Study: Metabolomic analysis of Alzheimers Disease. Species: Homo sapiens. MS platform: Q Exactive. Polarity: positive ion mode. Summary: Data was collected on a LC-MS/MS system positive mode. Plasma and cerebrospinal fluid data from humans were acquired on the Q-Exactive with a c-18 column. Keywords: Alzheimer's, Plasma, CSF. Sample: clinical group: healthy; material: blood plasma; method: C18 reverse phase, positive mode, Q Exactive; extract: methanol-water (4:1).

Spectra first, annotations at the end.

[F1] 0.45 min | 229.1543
strong (>30%): 229.1545 [C11H21N2O3+ (precursor)]
medium (5-30%): 70.0658 [C4H8N+] 142.0863 [C7H12NO2+ (C4H9NO lost)]
weak (<5%): 60.0815 [C3H10N+] 132.0655 [C5H10NO3+ (C6H11N lost)] 58.0659 [C3H8N+] 124.0759 [C7H10NO+] 170.0811 [C8H12NO3+ (C3H9N lost)] 114.0554 [C5H8NO2+] 195.0216 84.0813
[F2] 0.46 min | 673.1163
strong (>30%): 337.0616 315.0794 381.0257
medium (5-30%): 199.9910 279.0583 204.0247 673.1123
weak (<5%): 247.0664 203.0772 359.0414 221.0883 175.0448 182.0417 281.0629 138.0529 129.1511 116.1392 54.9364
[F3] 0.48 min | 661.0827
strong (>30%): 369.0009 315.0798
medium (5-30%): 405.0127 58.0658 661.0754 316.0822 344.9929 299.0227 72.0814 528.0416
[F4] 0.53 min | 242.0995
strong (>30%): 242.0997 [C9H17NNaO5+ (precursor)]
medium (5-30%): 112.0371 [C3H7NNaO2+] 224.0893 [C9H15NNaO4+ (H2O lost)] 153.0520 [C6H10NaO3+ (C3H7NO2 lost)]
weak (<5%): 120.0114 151.9836 171.0629 [C6H12NaO4+ (C3H5NO lost)] 194.0787 [C8H13NNaO3+ (CH4O2 lost)] 76.9215
[F5] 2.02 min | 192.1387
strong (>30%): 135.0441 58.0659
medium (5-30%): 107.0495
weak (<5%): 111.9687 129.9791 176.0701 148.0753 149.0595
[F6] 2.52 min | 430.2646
strong (>30%): 103.0393 [C4H7O3+] 133.0859 [C6H13O3+] 89.0602 [C4H9O2+] 385.2051
medium (5-30%): 87.0445 [C4H7O2+] 177.1122 [C8H17O4+] 131.0706 [C6H11O3+] 147.0651 [C6H11O4+] 430.2636 [C18H40NO10+ (precursor)] 191.0911 [C8H15O5+] 175.0968 [C8H15O4+] 235.1183 [C10H19O6+] 339.2005 207.1228 [C9H19O5+] 134.0941
weak (<5%): 254.0956 248.2867 113.9195 165.1130 [C7H17O4+] 118.9467 293.7355
[F7] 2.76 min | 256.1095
strong (>30%): 238.0990 [C13H17ClNO+ (H2O lost)]
medium (5-30%): 166.0417 [C9H9ClN+ (C4H10O2 lost)] 184.0522 [C9H11ClNO+ (C4H8O lost)] 167.0493 [C9H10ClN+•] 139.0308 [C8H8Cl+] 131.0729 167.0264 [C9H8ClO+ (C4H11NO lost)] 256.1097 [C13H19ClNO2+ (precursor)]
weak (<5%): 72.0814 [C4H10N+] 182.0364 [C9H9ClNO+ (C4H10O lost)] 71.0736 200.0470 220.0883 [C13H15ClN+ (2 H2O lost)] 55.0550 [C4H7+] 73.0654 70.0658 [C4H8N+] 147.0678
[F8] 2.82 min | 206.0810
strong (>30%): 188.0706 [C11H10NO2+ (H2O lost)] 206.0812 [C11H12NO3+ (precursor)] 160.0756 [C10H10NO+ (CH2O2 lost)] 118.0653 [C8H8N+ (C3H4O3 lost)] 130.0652 [C9H8N+ indolylmethyl (quinolinium)] 146.0599 [C9H8NO+ (C2H4O2 lost)] 170.0600 [C11H8NO+ (2 H2O lost)]
medium (5-30%): 132.0808 [C9H10N+ (C2H2O3 lost)] 144.0808 [C10H10N+ (CH2O3 lost)] 100.1125 189.0732 81.0706 131.0731
weak (<5%): 160.0966 117.0534 60.9915 106.9963 142.0653 [C10H8N+ (CH2O2 + H2O lost)] 143.0723 75.0069 55.0188 55.0549 88.9864
[F9] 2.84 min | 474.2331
strong (>30%): 260.1126 [C11H18NO6+] 216.1229 [C10H18NO4+] 123.1170 [C9H15+] 474.2336 [C22H36NO10+ (precursor)]
medium (5-30%): 203.0547 [C8H11O6+] 159.0652 [C7H11O4+] 81.0704 [C6H9+] 99.0444 [C5H7O2+] 84.0813 [C5H10N+] 102.0916 [C5H12NO+] 115.0392 [C5H7O3+] 133.0858 [C6H13O3+] 220.0814 [C8H14NO6+]
weak (<5%): 286.1283 [C13H20NO6+] 176.0914 220.2550 53.9950
[F10] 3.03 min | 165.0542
strong (>30%): 165.0545 [C9H9O3+ (precursor)] 147.0440 [C9H7O2+ (H2O lost)] 130.0281
medium (5-30%): 121.0231 137.0961 91.0547 [C7H7+ (C2H2O3 lost)] 137.0598 [C8H9O2+ (CO lost)] 119.0857 147.0805 55.0186 [C3H3O+] 131.0168 155.0338 123.0804 81.0705 [C6H9+ (C3O3 lost)] 105.0702
weak (<5%): 79.0547 [C6H7+ (C3H2O3 lost)] 135.0439 [C8H7O2+ (CH2O lost)] 67.0548 [C5H7+ (C4H2O3 lost)] 95.0493 [C6H7O+ (C3H2O2 lost)] 119.0488 [C8H7O+ (CH2O2 lost)] 56.9655 93.0704 121.0650 95.0859 93.0340 109.1014 107.0492 69.0342 109.0651 105.0339 81.0342 124.0874 65.0393 118.9638 122.0117 112.0175
[F11] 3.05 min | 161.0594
strong (>30%): 161.0596 [C10H9O2+ (precursor)] 105.0703 [C8H9+ (C2O2 lost)] 133.0648 [C9H9O+ (CO lost)]
medium (5-30%): 91.0547 [C7H7+ (C3H2O2 lost)] 138.0338 143.0856 133.1012 119.0858 79.0548 [C6H7+ (C4H2O2 lost)] 119.0493 [C8H7O+ (C2H2O lost)] 146.0727 103.0542 [C8H7+ (C2H2O2 lost)] 107.0494 [C7H7O+ (C3H2O lost)] 111.0445 [C6H7O2+ (C4H2 lost)] 137.9870 119.9575 78.9310 85.0039
[F12] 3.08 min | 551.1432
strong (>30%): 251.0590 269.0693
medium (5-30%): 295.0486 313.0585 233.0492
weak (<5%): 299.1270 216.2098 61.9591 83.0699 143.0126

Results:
F1 (229.1543): Ion formula C11H21N2O3+; adduct and structure open. Class: Carboxylic acids and derivatives.
Possible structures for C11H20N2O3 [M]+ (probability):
Tmap, CC(C(=O)N1CCCC1C(=O)[O-])[N+](C)(C)C 30%
none of these 70%
F2 (673.1163): No annotation.
F3 (661.0827): Not annotated.
F4 (242.0995): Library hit: pantothenic acid; C9H17NO5; [M+Na]+; CC(C)(CO)C(O)C(=O)NCCC(=O)O. Compound class: Organic oxygen compounds > Organooxygen compounds.
F5 (192.1387): Not annotated.
F6 (430.2646): Likely formula C18H36O10 ([M+NH4]+, ion C18H40NO10+).
Possible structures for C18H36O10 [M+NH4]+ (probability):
CCOC(=O)COCCOCCOCCOCCOCCOCCOCCO 35%
COC(=O)CCOCCOCCOCCOCCOCCOCCOCCO 13%
none of these 52%
F7 (256.1095): Radafaxine, C13H18ClNO2, [M+H]+, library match (level 2). SMILES CC1NC(C)(C)COC1(O)c1cccc(Cl)c1 Ambiguous: hydroxybupropion (CC(NC(C)(C)CO)C(=O)c1cccc(Cl)c1) fits too. Class: Organoheterocyclic compounds > Oxazinanes.
F8 (206.0810): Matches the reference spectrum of Indolelactic acid. Formula C11H11NO3, ion [M+H]+, structure O=C(O)C(O)Cc1c[nH]c2ccccc12. Class: Indoles and derivatives.
F9 (474.2331): Tentative composition C22H36NO10+. (p = 0.70)
F10 (165.0542): Ion formula C9H9O3+; adduct and structure open. (p = 0.99)
F11 (161.0594): Ion formula C10H9O2+; adduct and structure open.
F12 (551.1432): Unknown.
